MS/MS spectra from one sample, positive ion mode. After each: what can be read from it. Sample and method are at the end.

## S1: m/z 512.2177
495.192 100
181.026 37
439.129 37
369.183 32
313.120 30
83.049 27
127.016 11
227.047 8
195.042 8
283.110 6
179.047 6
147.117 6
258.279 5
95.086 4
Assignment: Formula only (level 4): ion C21H40NO9P2+; adduct uncertain. It comes off at 9.9 min.
Peaks:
83.049: C5H7O+
127.016: C2H8O4P+
147.117: C11H15+
179.047: C6H12O4P+
181.026: C5H10O5P+
195.042: C6H12O5P+
227.047: C10H12O4P+
258.279: C16H36NO+
283.110: C14H20O4P+
313.120: C15H22O5P+
369.183: C19H30O5P+
439.129: C17H29O9P2+
495.192: C21H37O9P2+

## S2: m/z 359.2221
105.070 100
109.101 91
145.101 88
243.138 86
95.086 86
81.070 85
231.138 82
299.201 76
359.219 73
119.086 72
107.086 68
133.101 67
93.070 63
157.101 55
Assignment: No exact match. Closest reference: FA 20:5;O ([M+H-H2O]+ 301.2162), shifted by +58.0055 (+C2H2O2). Ion formula C22H31O4+. The formula is firmer than the structure. It comes off at 10.3 min.
Peaks:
81.070: C6H9+
93.070: C7H9+
95.086: C7H11+
105.070: C8H9+
107.086: C8H11+
109.101: C8H13+
119.086: C9H11+
133.101: C10H13+
145.101: C11H13+
157.101: C12H13+
231.138: C15H19O2+
243.138: C16H19O2+
299.201: C20H27O2+
359.219: C22H31O4+ precursor

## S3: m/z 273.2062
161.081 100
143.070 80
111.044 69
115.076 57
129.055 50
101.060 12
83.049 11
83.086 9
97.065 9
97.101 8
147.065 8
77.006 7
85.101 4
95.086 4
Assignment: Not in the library, but it fragments like dibutyladipate (CCCCOC(=O)CCCCC(=O)OCCCC) offset by +14.0157 = +CH2. Formula C15H28O4, [M+H]+. Treat the relationship as a lead only. It comes off at 10.8 min.
Peaks:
83.049: C5H7O+
97.065: C6H9O+
101.060: C5H9O2+
111.044: C6H7O2+
115.076: C6H11O2+
129.055: C6H9O3+
143.070: C7H11O3+
147.065: C6H11O4+
161.081: C7H13O4+

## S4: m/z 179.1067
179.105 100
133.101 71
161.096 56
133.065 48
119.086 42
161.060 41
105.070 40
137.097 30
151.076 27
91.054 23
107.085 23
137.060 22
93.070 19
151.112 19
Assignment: Level 3: C11H14O2 | [M+H]+ | 5-phenylvaleric acid or isomer | O=C(O)CCCCc1ccccc1 Could also be C=CCc1cc(OC)c(O)cc1C. It comes off at 13.8 min.
Peaks:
91.054: C7H7+
93.070: C7H9+
105.070: C8H9+
119.086: C9H11+
133.065: C9H9O+
133.101: C10H13+
137.060: C8H9O2+
137.097: C9H13O+
151.076: C9H11O2+
151.112: C10H15O+
161.096: C11H13O+
179.105: C11H15O2+ precursor

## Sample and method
Source given for the study: environmental samples
Acquired on: Q Exactive
Study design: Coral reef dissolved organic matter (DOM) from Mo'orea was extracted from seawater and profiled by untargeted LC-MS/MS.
Setting: coral reef, Mo'orea
Method: Q Exactive LC-MS/MS, PPL extract
Material: seawater DOM (PPL extract)
Study: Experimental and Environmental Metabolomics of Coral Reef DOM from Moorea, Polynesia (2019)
